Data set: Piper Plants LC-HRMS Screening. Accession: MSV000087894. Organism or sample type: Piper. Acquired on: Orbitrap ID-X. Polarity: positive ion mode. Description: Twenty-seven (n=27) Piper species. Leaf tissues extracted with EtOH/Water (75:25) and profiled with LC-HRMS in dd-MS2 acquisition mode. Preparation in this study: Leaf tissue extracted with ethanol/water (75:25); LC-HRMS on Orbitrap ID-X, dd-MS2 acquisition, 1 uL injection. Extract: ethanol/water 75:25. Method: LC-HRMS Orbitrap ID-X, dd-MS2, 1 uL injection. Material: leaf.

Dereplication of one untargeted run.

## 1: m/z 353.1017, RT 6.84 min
107.049 → 999 [C7H7O+]
135.044 → 660 [C8H7O2+]
163.039 → 324 [C9H7O3+ loss of C11H10O3]
79.054 → 232 [C6H7+]
117.033 → 212 [C8H5O+]
145.028 → 202 [C9H5O2+]
119.049 → 158 [C8H7O+]
89.038 → 104 [C7H5+]
163.075 → 97 [C10H11O2+ loss of C10H6O4]
91.054 → 93 [C7H7+]
173.023 → 54
147.044 → 51 [C9H7O2+]
95.049 → 51 [C6H7O+]
133.028 → 50 [C8H5O2+]
161.024 → 42 [C9H5O3+ loss of C11H12O3]
Assignment: The ion is C20H17O6+.

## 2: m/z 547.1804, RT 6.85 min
163.039 → 999 [C9H7O3+]
309.075 → 981 [C18H13O5+]
147.044 → 766 [C9H7O2+]
148.052 → 544 [C9H8O2+•]
123.044 → 233 [C7H7O2+]
149.059 → 217 [C9H9O2+]
135.044 → 142 [C8H7O2+]
355.117 → 116 [C20H19O6+ loss of C7H12O6]
136.052 → 115 [C8H8O2+•]
164.047 → 115 [C9H8O3+•]
291.065 → 104 [C18H11O4+]
199.039 → 72 [C12H7O3+]
187.039 → 68 [C11H7O3+]
131.049 → 67 [C9H7O+]
263.070 → 64 [C17H11O3+]
133.028 → 49 [C8H5O2+]
159.044 → 44 [C10H7O2+]
145.028 → 41 [C9H5O2+]
Assignment: The ion is C27H31O12+.

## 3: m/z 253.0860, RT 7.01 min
212.047 → 999 [C13H8O3+•]
147.044 → 963 [C9H7O2+ loss of C7H6O]
253.086 → 840 [precursor]
103.054 → 653 [C8H7+ loss of C8H6O3]
131.049 → 585 [C9H7O+ loss of C7H6O2]
119.049 → 293 [C8H7O+ loss of C8H6O2]
184.052 → 203 [C12H8O2+•]
123.044 → 192 [C7H7O2+ loss of C9H6O]
149.059 → 100 [C9H9O2+ loss of C7H4O]
59.049 → 90
165.054 → 88 [C9H9O3+ loss of C7H4]
91.054 → 56 [C7H7+ loss of C9H6O3]
197.061 → 55
179.034 → 53
95.049 → 50 [C6H7O+ loss of C10H6O2]
64.889 → 46
111.138 → 45
163.210 → 42
Assignment: Ion C16H13O3+, likely [M+H]+ of C16H12O3; structure open.
Possible structures for C16H12O3 [M+H]+ (probability): 3-prop-2-enoxyxanthen-9-one, C=CCOc1ccc2c(=O)c3ccccc3oc2c1 (39%); 3-prop-2-enoxybenzo[c]chromen-6-one, C=CCOc1ccc2c(c1)oc(=O)c1ccccc12 (4%); none of these (57%)

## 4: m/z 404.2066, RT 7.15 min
161.060 → 999 [C10H9O2+]
123.044 → 529 [C7H7O2+]
253.086 → 263
247.075 → 130
145.065 → 126 [C10H9O+]
161.096 → 121 [C11H13O+]
265.085 → 93
277.087 → 83
219.080 → 78 [C16H11O+ loss of C6H19NO5]
133.065 → 69 [C9H9O+]
147.044 → 68 [C9H7O2+]
173.060 → 56 [C11H9O2+]
249.092 → 53
149.060 → 50 [C9H9O2+]
165.054 → 48 [C9H9O3+]
175.076 → 48 [C11H11O2+]
185.061 → 43
157.064 → 41 [C11H9O+]
Assignment: Ion C22H30NO6+, likely [M+NH4]+ of C22H26O6; structure open.

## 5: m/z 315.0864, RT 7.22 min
217.050 → 999 [C12H9O4+ loss of C5H6O2]
189.055 → 547 [C11H9O3+ loss of C6H6O3]
213.055 → 490 [C13H9O3+ loss of C4H6O3]
241.050 → 396
68.997 → 287 [C3HO2+]
171.044 → 252 [C11H7O2+ loss of C6H8O4]
199.039 → 210 [C12H7O3+ loss of C5H8O3]
161.059 → 179 [C10H9O2+ loss of C7H6O4]
185.060 → 174 [C12H9O2+ loss of C5H6O4]
269.045 → 149 [C15H9O5+ loss of C2H6O]
232.037 → 120 [C12H8O5+•]
175.039 → 113 [C10H7O3+ loss of C7H8O3]
173.060 → 111 [C11H9O2+ loss of C6H6O4]
143.049 → 108 [C10H7O+ loss of C7H8O5]
147.044 → 105 [C9H7O2+ loss of C8H8O4]
163.039 → 95 [C9H7O3+ loss of C8H8O3]
123.043 → 94 [C7H7O2+ loss of C10H8O4]
259.060 → 87 [C14H11O5+ loss of C3H4O]
231.065 → 80 [C13H11O4+ loss of C4H4O2]
145.065 → 80 [C10H9O+ loss of C7H6O5]
191.070 → 79 [C11H11O3+ loss of C6H4O3]
115.054 → 78 [C9H7+]
Assignment: The ion is C17H15O6+.

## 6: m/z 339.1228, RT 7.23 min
123.044 → 999 [C7H7O2+]
247.076 → 644
219.081 → 429 [C16H11O+ loss of C4H8O4]
249.091 → 340 [C17H13O2+ loss of C3H6O3]
293.081 → 312
147.044 → 280 [C9H7O2+ loss of C11H12O3]
265.087 → 274
185.060 → 238 [C12H9O2+ loss of C8H10O3]
237.091 → 238 [C16H13O2+ loss of C4H6O3]
177.055 → 185 [C10H9O3+ loss of C10H10O2]
275.070 → 178 [C18H11O3+ loss of C2H8O2]
201.091 → 170 [C13H13O2+ loss of C7H6O3]
119.049 → 125 [C8H7O+]
235.075 → 113 [C16H11O2+ loss of C4H8O3]
135.044 → 106 [C8H7O2+]
191.085 → 91 [C15H11+ loss of C5H8O5]
277.086 → 88 [C18H13O3+ loss of C2H6O2]
186.067 → 83
139.039 → 80 [C7H7O3+]
279.066 → 79
173.059 → 77 [C11H9O2+ loss of C9H10O3]
209.095 → 76 [C15H13O+ loss of C5H6O4]
Assignment: The ion is C20H19O5+.

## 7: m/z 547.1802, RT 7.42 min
123.044 → 999 [C7H7O2+]
147.044 → 701 [C9H7O2+]
187.039 → 556 [C11H7O3+]
148.052 → 331 [C9H8O2+•]
309.077 → 298
163.039 → 289 [C9H7O3+]
165.055 → 252 [C9H9O3+]
193.086 → 208 [C11H13O3+]
149.060 → 178 [C9H9O2+]
131.049 → 104 [C9H7O+]
175.076 → 70 [C11H11O2+]
137.060 → 57 [C8H9O2+]
355.118 → 56 [C20H19O6+ loss of C7H12O6]
397.109 → 55
263.071 → 53
135.044 → 44 [C8H7O2+]
291.064 → 40 [C18H11O4+]
Assignment: The ion is C27H31O12+.

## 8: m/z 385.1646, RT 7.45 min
235.076 → 999 [C16H11O2+ loss of C6H14O4]
207.080 → 566 [C15H11O+ loss of C7H14O5]
241.050 → 483 [C14H9O4+ loss of C8H16O2]
269.045 → 436 [C15H9O5+ loss of C7H16O]
253.086 → 413 [C16H13O3+ loss of C6H12O3]
270.089 → 340 [C16H14O4+•]
263.070 → 320
266.057 → 270 [C16H10O4+•]
298.084 → 257 [C17H14O5+•]
242.058 → 249 [C14H10O4+•]
225.091 → 225 [C15H13O2+ loss of C7H12O4]
238.062 → 216 [C15H10O3+•]
285.076 → 194 [C16H13O5+ loss of C6H12O]
217.065 → 177
213.054 → 169 [C13H9O3+ loss of C9H16O3]
257.081 → 149 [C15H13O4+ loss of C7H12O2]
69.033 → 138 [C4H5O+]
270.053 → 127
265.086 → 123 [C17H13O3+ loss of C5H12O3]
179.086 → 100 [C14H11+]
215.070 → 98 [C13H11O3+ loss of C9H14O3]
189.070 → 88 [C15H9+ loss of C7H16O6]
Assignment: Ion C22H25O6+, likely [M+H]+ of C22H24O6; structure open.

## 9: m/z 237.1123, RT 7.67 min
67.054 → 999 [C5H7+ loss of C8H10O4]
68.997 → 980 [C3HO2+ loss of C10H16O2]
93.033 → 729 [C6H5O+ loss of C7H12O3]
135.044 → 285 [C8H7O2+ loss of C5H10O2]
163.039 → 223 [C9H7O3+ loss of C4H10O]
119.049 → 213 [C8H7O+ loss of C5H10O3]
65.038 → 211 [C5H5+ loss of C8H12O4]
91.054 → 142 [C7H7+ loss of C6H10O4]
123.044 → 106 [C7H7O2+ loss of C6H10O2]
107.049 → 104 [C7H7O+ loss of C6H10O3]
163.075 → 100 [C10H11O2+ loss of C3H6O2]
79.054 → 93 [C6H7+ loss of C7H10O4]
95.049 → 86 [C6H7O+ loss of C7H10O3]
71.012 → 82 [C3H3O2+ loss of C10H14O2]
147.044 → 67 [C9H7O2+ loss of C4H10O2]
165.055 → 53 [C9H9O3+ loss of C4H8O]
137.060 → 50 [C8H9O2+ loss of C5H8O2]
Assignment: Ion C13H17O4+, likely [M+H]+ of C13H16O4; structure open.

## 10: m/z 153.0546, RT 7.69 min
85.028 → 999 [C4H5O2+ loss of C4H4O]
65.038 → 531 [C5H5+ loss of C3H4O3]
110.036 → 499 [C6H6O2+•]
82.041 → 450
97.065 → 445 [C6H9O+ loss of C2O2]
69.033 → 442 [C4H5O+ loss of C4H4O2]
125.060 → 436 [C7H9O2+ loss of CO]
70.942 → 286
53.002 → 281 [C3HO+ loss of C5H8O2]
67.054 → 232 [C5H7+ loss of C3H2O3]
93.033 → 205 [C6H5O+ loss of C2H4O2]
138.031 → 204 [C7H6O3+•]
153.055 → 175 [precursor]
88.952 → 144
79.054 → 111 [C6H7+ loss of C2H2O3]
95.049 → 98 [C6H7O+ loss of C2H2O2]
68.997 → 95 [C3HO2+ loss of C5H8O]
54.046 → 77
83.049 → 55 [C5H7O+ loss of C3H2O2]
81.033 → 45 [C5H5O+ loss of C3H4O2]
121.028 → 42 [C7H5O2+ loss of CH4O]
69.070 → 41 [C5H9+ loss of C3O3]
Assignment: The ion is C8H9O3+.

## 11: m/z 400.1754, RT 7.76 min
216.102 → 999 [C13H14NO2+ loss of C9H12O4]
234.113 → 326 [C13H16NO3+ loss of C9H10O3]
188.107 → 257 [C12H14NO+]
87.044 → 101 [C4H7O2+]
160.076 → 101 [C10H10NO+]
150.091 → 73 [C9H12NO+]
284.128 → 65 [C17H18NO3+ loss of C5H8O3]
243.089 → 57
123.044 → 55 [C7H7O2+]
147.068 → 50
283.121 → 50
146.060 → 46 [C9H8NO+]
Assignment: The ion is C22H26NO6+.

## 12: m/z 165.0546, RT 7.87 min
68.997 → 999 [C3HO2+ loss of C6H8O]
67.054 → 965 [C5H7+ loss of C4H2O3]
91.054 → 553 [C7H7+ loss of C2H2O3]
95.049 → 355 [C6H7O+ loss of C3H2O2]
81.070 → 270 [C6H9+ loss of C3O3]
65.038 → 248 [C5H5+ loss of C4H4O3]
123.044 → 209
119.049 → 201
79.054 → 169 [C6H7+ loss of C3H2O3]
109.065 → 162 [C7H9O+ loss of C2O2]
137.060 → 136 [C8H9O2+ loss of CO]
55.018 → 85 [C3H3O+ loss of C6H6O2]
165.055 → 63 [precursor]
107.049 → 43 [C7H7O+ loss of C2H2O2]
Assignment: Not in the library, but it fragments like 7-Hydroxy-4-benzopyrone (O=c1ccoc2cc(O)ccc12) offset by +2.0157 = +H2. That gives C9H8O3 ([M+H]+). The scaffold is a hypothesis.

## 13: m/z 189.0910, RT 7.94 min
129.070 → 999 [C10H9+ loss of C2H4O2]
128.062 → 471 [C10H8+•]
174.068 → 161 [C11H10O2+•]
157.065 → 138 [C11H9O+ loss of CH4O]
102.954 → 98
120.965 → 98
145.064 → 84 [C10H9O+ loss of C2H4O]
105.070 → 43 [C8H9+ loss of C4H4O2]
Assignment: The ion is C12H13O2+.
Possible structures for C12H12O2 [M+H]+ (probability): 7-methoxy-5-prop-2-enyl-1-benzofuran, C=CCc1cc(OC)c2occc2c1 (11%); none of these (89%)

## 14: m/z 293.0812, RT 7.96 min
191.086 → 999 [C15H11+ loss of C3H2O4]
219.081 → 445 [C16H11O+ loss of C2H2O3]
190.078 → 271 [C15H10+•]
189.070 → 79 [C15H9+ loss of C3H4O4]
218.073 → 61
167.086 → 60
247.075 → 50 [C17H11O2+ loss of CH2O2]
165.070 → 49 [C13H9+ loss of C5H4O4]
Assignment: The ion is C18H13O4+.

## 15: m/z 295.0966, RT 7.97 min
147.044 → 999 [C9H7O2+ loss of C9H8O2]
123.044 → 390 [C7H7O2+ loss of C11H8O2]
103.054 → 328 [C8H7+ loss of C10H8O4]
231.081 → 285 [C17H11O+ loss of CH2O2 + H2O]
135.044 → 282 [C8H7O2+ loss of C10H8O2]
203.086 → 279 [C16H11+ loss of C2H4O4]
249.091 → 202 [C17H13O2+ loss of CH2O2]
131.049 → 199 [C9H7O+ loss of C9H8O3]
185.060 → 173 [C12H9O2+ loss of C6H6O2]
119.049 → 163 [C8H7O+ loss of C10H8O3]
277.086 → 145
221.096 → 119 [C16H13O+ loss of C2H2O3]
148.052 → 116 [C9H8O2+•]
163.039 → 111 [C9H7O3+ loss of C9H8O]
157.065 → 99 [C11H9O+ loss of C7H6O3]
259.076 → 92 [C18H11O2+ loss of 2 H2O]
91.054 → 79 [C7H7+]
129.070 → 76 [C10H9+ loss of C8H6O4]
107.049 → 72 [C7H7O+ loss of C11H8O3]
193.101 → 61 [C15H13+ loss of C3H2O4]
111.044 → 52 [C6H7O2+ loss of C12H8O2]
133.065 → 47 [C9H9O+ loss of C9H6O3]
Assignment: The ion is C18H15O4+.

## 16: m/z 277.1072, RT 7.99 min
203.034 → 999 [C11H7O4+ loss of C4H10O]
175.039 → 630 [C10H7O3+ loss of C5H10O2]
147.044 → 153 [C9H7O2+ loss of C6H10O3]
105.033 → 116 [C7H5O+ loss of C8H12O4]
231.066 → 63
Assignment: Ion C15H17O5+, likely [M+H]+ of C15H16O5; structure open.
Possible structures for C15H16O5 [M+H]+ (probability): CCOC(OCC)C1=C(O)c2ccccc2C(=O)C1=O (in silico) (18%); none of these (82%)

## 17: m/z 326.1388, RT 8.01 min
285.100 → 999 [C16H15NO4+•]
242.081 → 525 [C14H12NO3+ loss of C5H8O]
254.081 → 108 [C15H12NO3+ loss of C4H8O]
257.105 → 90
200.070 → 57 [C12H10NO2+ loss of C7H10O2]
226.086 → 52 [C14H12NO2+ loss of C5H8O2]
170.060 → 45 [C11H8NO+ loss of C8H12O3]
Assignment: The ion is C19H20NO4+.

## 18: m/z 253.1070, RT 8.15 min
119.049 → 999 [C8H7O+ loss of C5H10O4]
139.039 → 663 [C7H7O3+ loss of C6H10O2]
147.044 → 586 [C9H7O2+ loss of C4H10O3]
155.034 → 321 [C7H7O4+ loss of C6H10O]
147.081 → 301 [C10H11O+ loss of C3H6O4]
123.044 → 248 [C7H7O2+ loss of C6H10O3]
109.028 → 213 [C6H5O2+ loss of C7H12O3]
167.070 → 122 [C9H11O3+ loss of C4H6O2]
91.054 → 119 [C7H7+ loss of C6H10O5]
175.076 → 93 [C11H11O2+ loss of C2H6O3]
183.065 → 88 [C9H11O4+ loss of C4H6O]
97.065 → 80 [C6H9O+ loss of C7H8O4]
165.055 → 73 [C9H9O3+ loss of C4H8O2]
127.039 → 72 [C6H7O3+ loss of C7H10O2]
103.054 → 71 [C8H7+ loss of C5H10O5]
151.039 → 61 [C8H7O3+ loss of C5H10O2]
95.049 → 55 [C6H7O+ loss of C7H10O4]
121.065 → 51 [C8H9O+ loss of C5H8O4]
137.059 → 45 [C8H9O2+ loss of C5H8O3]
133.028 → 41 [C8H5O2+ loss of C5H12O3]
81.070 → 41 [C6H9+ loss of C7H8O5]
Assignment: The ion is C13H17O5+.

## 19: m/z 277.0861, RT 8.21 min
203.086 → 999 [C16H11+ loss of C2H2O3]
231.081 → 702
277.088 → 335 [precursor]
249.092 → 292
221.097 → 280 [C16H13O+ loss of C2O2]
178.078 → 223 [C14H10+•]
179.085 → 205 [C14H11+ loss of C4H2O3]
202.078 → 204 [C16H10+•]
234.068 → 176
193.101 → 143 [C15H13+ loss of C3O3]
206.073 → 137 [C15H10O+•]
259.076 → 124
236.047 → 110 [C15H8O3+•]
165.070 → 73 [C13H9+ loss of C5H4O3]
208.052 → 73
262.065 → 73
191.086 → 62
94.913 → 62
206.053 → 58
219.081 → 54
Assignment: The ion is C18H13O3+.
Possible structures for C18H12O3 [M+H]+ (probability): Tanshinone I, Cc1coc2c1C(=O)C(=O)c1c-2ccc2c(C)cccc12 (5%); Isotanshinone II, Cc1coc2c1C(=O)C(=O)c1ccc3c(C)cccc3c1-2 (4%); 4-hydroxy-5-(4-phenylphenyl)cyclohexa-3,5-diene-1,2-dione, O=C1C=C(O)C(c2ccc(-c3ccccc3)cc2)=CC1=O (4%); none of these (87%)

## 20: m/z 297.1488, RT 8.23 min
59.049 → 999 [C3H7O+]
193.101 → 957 [C15H13+ loss of C4H8O3]
221.096 → 870 [C16H13O+ loss of C3H8O2]
131.049 → 632 [C9H7O+ loss of C10H14O2]
103.054 → 309 [C8H7+ loss of C11H14O3]
149.060 → 235 [C9H9O2+ loss of C10H12O]
178.078 → 226 [C14H10+•]
206.073 → 204 [C15H10O+•]
123.044 → 131 [C7H7O2+ loss of C12H14O]
161.060 → 131 [C10H9O2+ loss of C9H12O]
163.039 → 48 [C9H7O3+ loss of C10H14]
195.081 → 42 [C14H11O+ loss of C5H10O2]
Assignment: The ion is C19H21O3+.

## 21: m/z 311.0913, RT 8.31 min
123.044 → 999 [C7H7O2+ loss of C11H8O3]
147.044 → 246 [C9H7O2+ loss of C9H8O3]
148.052 → 214 [C9H8O2+•]
137.060 → 119 [C8H9O2+ loss of C10H6O3]
119.049 → 102 [C8H7O+ loss of C10H8O4]
131.049 → 85 [C9H7O+ loss of C9H8O4]
135.044 → 84 [C8H7O2+ loss of C10H8O3]
91.054 → 64 [C7H7+]
189.055 → 62 [C11H9O3+ loss of C7H6O2]
107.049 → 59 [C7H7O+]
175.075 → 52 [C11H11O2+ loss of C7H4O3]
149.059 → 50 [C9H9O2+ loss of C9H6O3]
130.041 → 50
103.054 → 49 [C8H7+]
Assignment: The ion is C18H15O5+.

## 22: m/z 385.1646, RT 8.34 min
252.042 → 999 [C15H8O4+•]
242.057 → 984 [C14H10O4+•]
241.050 → 718 [C14H9O4+ loss of C8H16O2]
214.062 → 652 [C13H10O3+•]
197.059 → 639 [C13H9O2+ loss of C9H16O4]
201.054 → 609 [C12H9O3+ loss of C10H16O3]
228.042 → 607 [C13H8O4+•]
265.086 → 517 [C17H13O3+ loss of C5H12O3]
269.045 → 505 [C15H9O5+ loss of C7H16O]
241.086 → 494 [C15H13O3+ loss of C7H12O3]
269.081 → 479 [C16H13O4+ loss of C6H12O2]
298.084 → 476
237.091 → 459 [C16H13O2+ loss of C6H12O4]
270.052 → 455 [C15H10O5+•]
215.070 → 453 [C13H11O3+ loss of C9H14O3]
243.065 → 423 [C14H11O4+ loss of C8H14O2]
213.054 → 417 [C13H9O3+ loss of C9H16O3]
225.055 → 410 [C14H9O3+ loss of C8H16O3]
270.089 → 406 [C16H14O4+•]
251.070 → 393 [C16H11O3+ loss of C6H14O3]
242.093 → 368 [C15H14O3+•]
255.102 → 354 [C16H15O3+ loss of C6H10O3]
Assignment: The ion is C22H25O6+.

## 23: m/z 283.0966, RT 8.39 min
123.044 → 999 [C7H7O2+ loss of C10H8O2]
133.029 → 554 [C8H5O2+ loss of C9H10O2]
147.044 → 346 [C9H7O2+ loss of C8H8O2]
103.054 → 196 [C8H7+ loss of C9H8O4]
119.049 → 177 [C8H7O+ loss of C9H8O3]
145.065 → 103 [C10H9O+ loss of C7H6O3]
131.049 → 103 [C9H7O+ loss of C8H8O3]
191.086 → 99 [C15H11+ loss of C2H4O4]
91.054 → 98 [C7H7+ loss of C10H8O4]
173.060 → 94 [C11H9O2+ loss of C6H6O2]
219.081 → 85
151.039 → 80 [C8H7O3+ loss of C9H8O]
237.092 → 80
107.049 → 71 [C7H7O+ loss of C10H8O3]
135.044 → 62 [C8H7O2+ loss of C9H8O2]
105.034 → 58 [C7H5O+ loss of C10H10O3]
95.049 → 51 [C6H7O+ loss of C11H8O3]
Assignment: Ion C17H15O4+, likely [M+H]+ of C17H14O4; structure open.

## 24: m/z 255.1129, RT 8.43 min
200.107 → 999 [C13H14NO+ loss of C2HNO]
93.033 → 636 [C6H5O+ loss of C9H10N2O]
255.113 → 553 [precursor]
159.068 → 531 [C10H9NO+•]
135.044 → 375 [C8H7O2+ loss of C7H8N2]
181.065 → 328 [C13H9O+ loss of C2H6N2O]
91.054 → 323 [C7H7+ loss of C8H8N2O2]
79.054 → 301 [C6H7+ loss of C9H8N2O2]
209.060 → 278 [C14H9O2+ loss of CH6N2]
237.055 → 224
153.070 → 187 [C12H9+ loss of C3H6N2O2]
65.038 → 174 [C5H5+ loss of C10H10N2O2]
117.033 → 148 [C8H5O+ loss of C7H10N2O]
227.071 → 129
95.049 → 112 [C6H7O+ loss of C9H8N2O]
199.075 → 105 [C13H11O2+ loss of C2H4N2]
107.049 → 102 [C7H7O+ loss of C8H8N2O]
227.118 → 97 [C14H15N2O+ loss of CO]
171.068 → 86
67.054 → 80 [C5H7+ loss of C10H8N2O2]
170.060 → 76 [C11H8NO+ loss of C4H7NO]
67.017 → 76 [C4H3O+ loss of C11H12N2O]
Assignment: Best ion formula, uncertain: C15H15N2O2+.

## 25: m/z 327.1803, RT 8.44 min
139.039 → 999 [C7H7O3+ loss of C10H20O3]
155.034 → 588 [C7H7O4+ loss of C10H20O2]
211.097 → 395 [C11H15O4+ loss of C6H12O2]
183.065 → 308 [C9H11O4+ loss of C8H16O2]
109.028 → 195 [C6H5O2+]
73.064 → 190 [C4H9O+]
61.028 → 158 [C2H5O2+]
127.039 → 119 [C6H7O3+]
147.044 → 51 [C9H7O2+ loss of C8H20O4]
165.055 → 48 [C9H9O3+ loss of C8H18O3]
137.060 → 42 [C8H9O2+ loss of C9H18O4]
Assignment: Best ion formula, uncertain: C17H27O6+.
Possible structures for C17H26O6 [M+H]+ (probability): Neovasipyrone B, CCC(C)C(O)C(C)=CC(C)(O)c1oc(=O)c(C)c(O)c1CO (12%); CCOC(C)OC(=O)C1C2C=CC(C2)C1C(=O)OC(C)OCC (4%); none of these (84%)
